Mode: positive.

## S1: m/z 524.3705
"104.108","223"(C5H14NO+) "125.003","16" "166.063","18" "184.074","759"(C5H15NO4P+) "185.073","23" "341.304","29" "506.362","49"(C26H53NO6P+ loss of H2O) "507.359","24" "524.371","999"(C26H55NO7P+ precursor)
-> Fragments are those of a lysophosphatidylcholine. Mass fits LPC 18:0, C26H54NO7P, as [M+H]+. tR 281 s.

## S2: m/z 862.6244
"264.268","705"(C18H34N+) "265.271","74" "282.277","135" "502.499","110"(C34H64NO+) "504.500","44" "520.509","999"(C34H66NO2+) "521.511","295" "522.514","99" "538.518","167"(C34H68NO3+) "682.571","67" "703.380","42" "844.622","359" "845.618","164" "846.619","84"
-> Hex2Cer 18:1;O2/16:0, C46H87NO13, [M+H]+ (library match). tR 365 s.

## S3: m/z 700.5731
"163.102","100" "252.272","235" "264.270","799" "265.273","181" "282.271","92" "491.507","96" "502.499","370"(C34H64NO+) "504.522","146" "520.514","999" "521.508","196"(C38H65+) "682.503","98" "682.561","797"(C40H76NO7+ loss of H2O) "683.561","595" "684.549","110"
-> hexosylceramide; HexCer 18:1;O2/16:0; C40H77NO8; [M+H]+. tR 382 s.

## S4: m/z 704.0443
"315.088","51" "334.813","51" "352.955","50" "367.994","55" "374.990","46" "461.012","73" "538.932","70" "622.040","53" "630.868","55" "643.926","65" "644.013","999"(C18H18ClF3NO19+ loss of CH4N2O) "645.007","86"(C17H17ClF3N2O19+ loss of C2H5NO) "645.039","85" "646.040","141"
-> Level 4: C19H21ClF3N3O20 | [M+H]+. tR 42 s.

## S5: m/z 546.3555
"104.108","242" "125.000","20" "184.074","659"(C5H15NO4P+) "185.075","54" "258.109","28"(C8H21NO6P+) "363.285","15" "528.343","44" "529.351","38" "544.342","19" "546.355","999"(C28H53NO7P+ precursor)
-> LPC 20:3, C28H52NO7P, [M+H]+; lysophosphatidylcholine by its class-specific fragments. tR 261 s.

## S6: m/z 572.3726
"104.106","220"(C5H14NO+) "106.044","148" "184.074","457"(C5H15NO4P+) "284.258","110"(C17H34NO2+) "285.974","141" "305.185","106" "352.830","124" "357.148","130" "360.908","161" "402.982","230" "504.758","113" "518.275","130" "542.864","137" "572.376","999"(C30H55NO7P+ precursor)
-> LPC 22:4, C30H54NO7P, [M+H]+; lysophosphatidylcholine by its class-specific fragments. tR 269 s.

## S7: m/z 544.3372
"104.108","421"(C5H14NO+) "146.981","66"(C2H5NaO4P+) "184.075","36"(C12H10NO+) "339.292","96"(C24H37N+•) "340.298","36" "351.867","22" "355.118","25" "367.225","50"(C17H36O6P+) "368.216","30" "455.228","22" "485.264","866"(C23H43NaO7P+ loss of C3H9N) "486.269","314" "542.323","26" "544.337","999"(C26H52NNaO7P+ precursor)
-> Likely formula C26H52NO7P ([M+Na]+, ion C26H52NNaO7P+). tR 267 s.

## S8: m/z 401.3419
"95.086","115"(C7H11+) "97.065","135"(C6H9O+) "123.116","71"(C9H15+) "137.132","84"(C10H17+) "177.127","444"(C12H17O+) "193.198","70" "199.155","146" "201.165","71" "245.188","85" "383.332","669"(C27H43O+ loss of H2O) "384.335","166" "399.217","68" "399.305","76" "401.343","999"(C27H45O2+ precursor)
-> Likely formula C27H44O2 ([M+H]+, ion C27H45O2+). tR 342 s.
Ranked candidates for C27H44O2 [M+H]+: 7-alpha-hydroxy-4-cholesten-3-one, CC(C)CCCC(C)C1CCC2C3C(O)CC4=CC(=O)CCC4(C)C3CCC12C 0.38; CC(CO)CCCC(C)C1CCC2C3C(=O)C=C4CCCCC4(C)C3CCC12C 0.07; CC(C)CCCC(C)C1CC2OC23C2CC=C4CC(O)CCC4(C)C2CCC13C 0.05; other 0.50

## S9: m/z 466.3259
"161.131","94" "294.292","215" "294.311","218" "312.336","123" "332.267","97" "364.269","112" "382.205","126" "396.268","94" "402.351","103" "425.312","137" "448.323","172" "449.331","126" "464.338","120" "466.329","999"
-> Not annotated. tR 285 s.

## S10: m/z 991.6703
"104.108","66" "184.074","209"(C5H15NO4P+) "313.278","22" "478.325","61" "479.332","20" "496.341","999" "497.344","271" "498.345","39" "518.318","54" "599.437","32" "991.674","605"(C48H101N2O14P2+ precursor)
-> Composition C48H101N2O14P2+; not identified further. tR 260 s.

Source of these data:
Source: Homo sapiens
Mass spectrometer: maXis
Preparation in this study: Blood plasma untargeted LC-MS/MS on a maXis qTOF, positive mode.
Sample metadata: clinical group: after antibiotics; time: 360 min after dosing; treatment: probe drugs (omeprazole, dextromethorphan, caffeine, midazolam); material: blood plasma; method: LC-MS/MS positive mode maXis
Title: INN - Drug Metabolism Blood
Tags: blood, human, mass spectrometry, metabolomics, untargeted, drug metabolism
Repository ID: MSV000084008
